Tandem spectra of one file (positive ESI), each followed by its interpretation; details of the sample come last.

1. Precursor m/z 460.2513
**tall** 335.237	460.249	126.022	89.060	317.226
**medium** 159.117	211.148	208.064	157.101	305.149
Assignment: Tentative composition C26H38NO4S+. RT = 3.9 min.
Assigned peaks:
126.022 = C2H8NO3S+
157.101 = C12H13+
159.117 = C12H15+
208.064 = C7H14NO4S+
211.148 = C16H19+
317.226 = C24H29+ (loss of C2H9NO4S)
335.237 = C24H31O+ (loss of C2H7NO3S)
460.249 = C26H38NO4S+ precursor

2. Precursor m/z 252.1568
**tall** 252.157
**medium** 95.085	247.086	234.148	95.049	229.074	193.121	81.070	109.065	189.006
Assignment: C12H23NNaO3+; most likely C12H23NO3 as [M+Na]+. No structure assigned. Likely class: Fatty Acyls. Another ion of the same compound would help confirm this. RT = 3.9 min.
Assigned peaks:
81.070 = C6H9+ (loss of C6H14NNaO3)
95.049 = C6H7O+ (loss of C6H16NNaO2)
95.085 = C7H11+ (loss of C5H12NNaO3)
109.065 = C7H9O+ (loss of C5H14NNaO2)
193.121 = C10H18NaO2+ (loss of C2H5NO)
252.157 = C12H23NNaO3+ precursor

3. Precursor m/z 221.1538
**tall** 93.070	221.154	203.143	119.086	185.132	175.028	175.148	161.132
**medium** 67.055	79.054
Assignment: Ion formula C14H21O2+; adduct and structure open. RT = 4.0 min.
Assigned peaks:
67.055 = C5H7+ (loss of C9H14O2)
79.054 = C6H7+ (loss of C8H14O2)
93.070 = C7H9+ (loss of C7H12O2)
119.086 = C9H11+ (loss of C5H10O2)
161.132 = C12H17+ (loss of C2H4O2)
175.148 = C13H19+ (loss of CH2O2)
185.132 = C14H17+ (loss of 2 H2O)
203.143 = C14H19O+ (loss of H2O)
221.154 = C14H21O2+ precursor

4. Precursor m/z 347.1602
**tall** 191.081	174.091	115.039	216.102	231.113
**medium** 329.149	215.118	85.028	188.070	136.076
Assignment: Tentative composition C18H23N2O5+. RT = 4.0 min.
Assigned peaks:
85.028 = C4H5O2+
115.039 = C5H7O3+
136.076 = C8H10NO+
174.091 = C11H12NO+ (loss of C7H11NO4)
188.070 = C11H10NO2+ (loss of C7H13NO3)
191.081 = C10H11N2O2+ (loss of C8H12O3)
215.118 = C13H15N2O+ (loss of C5H8O4)
216.102 = C13H14NO2+ (loss of C5H9NO3)
231.113 = C13H15N2O2+ (loss of C5H8O3)
329.149 = C18H21N2O4+ (loss of H2O)

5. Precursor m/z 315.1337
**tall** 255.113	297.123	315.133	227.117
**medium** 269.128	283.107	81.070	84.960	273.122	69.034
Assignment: C17H19N2O4+; most likely C17H18N2O4 as [M+H]+. No structure assigned. RT = 4.0 min.
Assigned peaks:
69.034 = C4H5O+
81.070 = C6H9+
227.117 = C14H15N2O+ (loss of C3H4O3)
255.113 = C15H15N2O2+ (loss of C2H4O2)
269.128 = C16H17N2O2+ (loss of CH2O2)
273.122 = C15H17N2O3+ (loss of C2H2O)
283.107 = C16H15N2O3+ (loss of CH4O)
297.123 = C17H17N2O3+ (loss of H2O)
315.133 = C17H19N2O4+ precursor

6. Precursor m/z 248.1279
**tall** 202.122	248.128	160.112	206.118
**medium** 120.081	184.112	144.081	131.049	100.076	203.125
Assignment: C14H18NO3+; most likely C14H17NO3 as [M+H]+. No structure assigned. Likely class: Carboxylic acids and derivatives. RT = 4.0 min.
Assigned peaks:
100.076 = C5H10NO+ (loss of C9H8O2)
120.081 = C8H10N+ (loss of C6H8O3)
131.049 = C9H7O+ (loss of C5H11NO2)
144.081 = C10H10N+ (loss of C4H8O3)
160.112 = C11H14N+ (loss of C3H4O3)
184.112 = C13H14N+ (loss of CH2O2 + H2O)
202.122 = C13H16NO+ (loss of CH2O2)
206.118 = C12H16NO2+ (loss of C2H2O)
248.128 = C14H18NO3+ precursor
Structure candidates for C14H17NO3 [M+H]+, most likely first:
2-(4-oxopent-2-en-2-ylamino)-3-phenylpropanoic acid, CC(=O)C=C(C)NC(Cc1ccccc1)C(=O)O, p=44%
not listed, p=56%

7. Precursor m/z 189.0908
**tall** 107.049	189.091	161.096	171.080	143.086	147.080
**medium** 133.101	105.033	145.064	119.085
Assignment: Ion formula C12H13O2+; adduct and structure open. RT = 4.0 min.
Assigned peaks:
105.033 = C7H5O+ (loss of C5H8O)
107.049 = C7H7O+ (loss of C5H6O)
119.085 = C9H11+ (loss of C3H2O2)
133.101 = C10H13+ (loss of C2O2)
143.086 = C11H11+ (loss of CH2O2)
145.064 = C10H9O+ (loss of C2H4O)
147.080 = C10H11O+ (loss of C2H2O)
161.096 = C11H13O+ (loss of CO)
171.080 = C12H11O+ (loss of H2O)
189.091 = C12H13O2+ precursor

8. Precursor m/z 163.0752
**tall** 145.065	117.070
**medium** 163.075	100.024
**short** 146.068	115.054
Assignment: Ion formula C10H11O2+; adduct and structure open. May be an in-source fragment. RT = 4.0 min.
Assigned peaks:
115.054 = C9H7+ (loss of CH4O2)
117.070 = C9H9+ (loss of CH2O2)
145.065 = C10H9O+ (loss of H2O)
163.075 = C10H11O2+ precursor

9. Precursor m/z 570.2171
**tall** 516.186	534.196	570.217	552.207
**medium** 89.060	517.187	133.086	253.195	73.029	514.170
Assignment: Precursor ion composition C26H36NO13+; no structure assigned. RT = 4.1 min.
Assigned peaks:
73.029 = C3H5O2+
89.060 = C4H9O2+
133.086 = C6H13O3+
253.195 = C19H25+
516.186 = C26H30NO10+ (loss of 3 H2O)
534.196 = C26H32NO11+ (loss of 2 H2O)
552.207 = C26H34NO12+ (loss of H2O)
570.217 = C26H36NO13+ precursor

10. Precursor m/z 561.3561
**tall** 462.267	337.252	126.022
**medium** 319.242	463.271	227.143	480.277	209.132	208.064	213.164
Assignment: C28H53N2O7S+; most likely C28H49NO7S as [M+NH4]+. No structure assigned. RT = 4.1 min.
Assigned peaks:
126.022 = C2H8NO3S+
208.064 = C7H14NO4S+
213.164 = C16H21+
227.143 = C16H19O+
319.242 = C16H35N2O2S+
337.252 = C16H37N2O3S+
462.267 = C26H40NO4S+ (loss of C2H13NO3)
480.277 = C26H42NO5S+ (loss of C2H11NO2)

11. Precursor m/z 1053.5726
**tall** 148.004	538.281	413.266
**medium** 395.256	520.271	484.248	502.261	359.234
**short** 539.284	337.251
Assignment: Ion formula C52H90N2NaO14S2+; adduct and structure open. Likely class: Steroids and steroid derivatives. RT = 4.1 min.
Structure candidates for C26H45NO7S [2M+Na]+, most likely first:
Taurocholic acid, CC(CCC(=O)NCCS(=O)(=O)O)C1CCC2C3C(O)CC4CC(O)CCC4(C)C3CC(O)C12C, p=30%
taurohyocholic acid, CC(CCC(=O)NCCS(=O)(=O)O)C1CCC2C3C(O)C(O)C4CC(O)CCC4(C)C3CCC12C, p=6%
CC(CCC(=O)NCCS(=O)(=O)O)C1CCC2C3(O)CCC4CC(O)CCC4(C)C3CC(O)C12C, p=3%
not listed, p=61%

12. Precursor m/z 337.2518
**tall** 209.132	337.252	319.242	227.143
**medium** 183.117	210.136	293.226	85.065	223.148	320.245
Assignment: Tentative composition C24H33O+. May be an in-source fragment of scan 10. RT = 4.1 min.
Assigned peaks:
85.065 = C5H9O+
183.117 = C14H15+ (loss of C10H18O)
209.132 = C16H17+ (loss of C8H16O)
223.148 = C17H19+ (loss of C7H14O)
227.143 = C16H19O+ (loss of C8H14)
293.226 = C22H29+ (loss of C2H4O)
319.242 = C24H31+ (loss of H2O)
337.252 = C24H33O+ precursor

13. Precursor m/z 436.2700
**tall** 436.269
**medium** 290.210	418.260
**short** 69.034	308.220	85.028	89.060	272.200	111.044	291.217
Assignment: Ion formula C24H38NO6+; adduct and structure open. RT = 4.1 min.
Assigned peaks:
69.034 = C4H5O+
85.028 = C4H5O2+
111.044 = C6H7O2+
272.200 = C18H26NO+ (loss of C6H12O5)
290.210 = C18H28NO2+ (loss of C6H10O4)
291.217 = C15H31O5+ (loss of C9H7NO)
418.260 = C24H36NO5+ (loss of H2O)
436.269 = C24H38NO6+ precursor

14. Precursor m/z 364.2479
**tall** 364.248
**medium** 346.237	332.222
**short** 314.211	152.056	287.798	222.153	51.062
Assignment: C21H34NO4+; most likely C21H33NO4 as [M+H]+. No structure assigned. Likely class: Prenol lipids. RT = 4.2 min.
Assigned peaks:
314.211 = C20H28NO2+ (loss of CH6O2)
332.222 = C20H30NO3+ (loss of CH4O)
346.237 = C21H32NO3+ (loss of H2O)
364.248 = C21H34NO4+ precursor
Structure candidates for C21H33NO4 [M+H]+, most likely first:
CCN1CC2CCC(OC)C34C2CC(C13)C1(O)CC(O)C2CC4C1C2O (in silico), p=6%
COC1CC2(O)C3CC4C5(C)CCC(O)C4(C4CC1C(O)C42)C3N(C)C5 (in silico), p=5%
not listed, p=89%

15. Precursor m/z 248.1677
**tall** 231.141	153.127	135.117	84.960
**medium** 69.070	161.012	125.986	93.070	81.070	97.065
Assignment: Ion formula C12H26NO2S+; adduct and structure open. RT = 4.2 min.
Assigned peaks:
69.070 = C5H9+ (loss of C7H17NO2S)
81.070 = C6H9+ (loss of C6H17NO2S)
93.070 = C7H9+ (loss of C5H17NO2S)
97.065 = C6H9O+ (loss of C6H17NOS)
135.117 = C10H15+ (loss of C2H11NO2S)
153.127 = C10H17O+ (loss of C2H9NOS)
231.141 = C12H23O2S+ (loss of NH3)

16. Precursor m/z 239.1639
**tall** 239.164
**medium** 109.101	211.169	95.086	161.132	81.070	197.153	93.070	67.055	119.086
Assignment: Ion formula C14H23O3+; adduct and structure open. RT = 4.2 min.
Assigned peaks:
67.055 = C5H7+ (loss of C9H16O3)
81.070 = C6H9+ (loss of C8H14O3)
93.070 = C7H9+ (loss of C7H14O3)
95.086 = C7H11+ (loss of C7H12O3)
109.101 = C8H13+ (loss of C6H10O3)
119.086 = C9H11+ (loss of C5H12O3)
161.132 = C12H17+ (loss of C2H6O3)
197.153 = C12H21O2+ (loss of C2H2O)
211.169 = C13H23O2+ (loss of CO)
239.164 = C14H23O3+ precursor

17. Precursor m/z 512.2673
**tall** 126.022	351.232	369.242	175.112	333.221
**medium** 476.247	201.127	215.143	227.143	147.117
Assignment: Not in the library, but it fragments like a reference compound (CC(CCC(=O)NCCS(=O)(=O)O)C1CCC2C3C=CC4CC(=O)CCC4(C)C3CC(O)C12C) offset by +15.9949 = +O. 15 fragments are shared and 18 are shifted. Ion C26H42NO7S+, neutral C26H41NO7S. The scaffold is a hypothesis. RT = 4.2 min.
Assigned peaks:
126.022 = C2H8NO3S+
147.117 = C11H15+
175.112 = C12H15O+
201.127 = C14H17O+
215.143 = C15H19O+
227.143 = C16H19O+
333.221 = C24H29O+ (loss of C2H13NO6S)
351.232 = C24H31O2+ (loss of C2H11NO5S)
369.242 = C24H33O3+ (loss of C2H9NO4S)
476.247 = C26H38NO5S+ (loss of 2 H2O)

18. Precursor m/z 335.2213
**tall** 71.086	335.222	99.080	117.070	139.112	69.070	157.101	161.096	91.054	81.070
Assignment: Ion formula C20H31O4+; adduct and structure open. RT = 4.3 min.
Assigned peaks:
69.070 = C5H9+
71.086 = C5H11+
81.070 = C6H9+
91.054 = C7H7+
99.080 = C6H11O+
117.070 = C9H9+
139.112 = C9H15O+ (loss of C11H16O3)
157.101 = C12H13+ (loss of C8H18O4)
161.096 = C11H13O+ (loss of C9H18O3)
335.222 = C20H31O4+ precursor

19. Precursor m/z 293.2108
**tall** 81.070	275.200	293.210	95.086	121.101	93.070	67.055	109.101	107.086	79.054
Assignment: Ion formula C18H29O3+; adduct and structure open. Likely class: Fatty Acyls. RT = 4.3 min.
Assigned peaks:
67.055 = C5H7+
79.054 = C6H7+
81.070 = C6H9+
93.070 = C7H9+
95.086 = C7H11+ (loss of C11H18O3)
107.086 = C8H11+ (loss of C10H18O3)
109.101 = C8H13+ (loss of C10H16O3)
121.101 = C9H13+ (loss of C9H16O3)
275.200 = C18H27O2+ (loss of H2O)
293.210 = C18H29O3+ precursor

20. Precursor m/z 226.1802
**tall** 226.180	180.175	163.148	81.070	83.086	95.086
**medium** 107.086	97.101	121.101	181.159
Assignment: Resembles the [M+H-H2O]+ spectrum of FA 13:1;O2 (m/z 227.1642); the precursor differs by +HN -O. 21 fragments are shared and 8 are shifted. That gives C13H24NO2+. Most simply O replaced by NH (such as acid to amide), position undetermined. The scaffold is a hypothesis. RT = 4.3 min.
Assigned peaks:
81.070 = C6H9+ (loss of C7H15NO2)
83.086 = C6H11+ (loss of C7H13NO2)
95.086 = C7H11+ (loss of C6H13NO2)
97.101 = C7H13+ (loss of C6H11NO2)
107.086 = C8H11+ (loss of C5H13NO2)
121.101 = C9H13+ (loss of C4H11NO2)
163.148 = C12H19+ (loss of CH5NO2)
180.175 = C12H22N+ (loss of CH2O2)
181.159 = C12H21O+ (loss of CH3NO)
226.180 = C13H24NO2+ precursor

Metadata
Source: Mus musculus
Acquired on: Q Exactive
Sample: method: C18 reverse phase, positive mode, Q Exactive; extract: methanol-water (4:1); treatment: sleep deprivation; material: serum; strain: C57BL/6N
Project: ONR Primary - plasma
MassIVE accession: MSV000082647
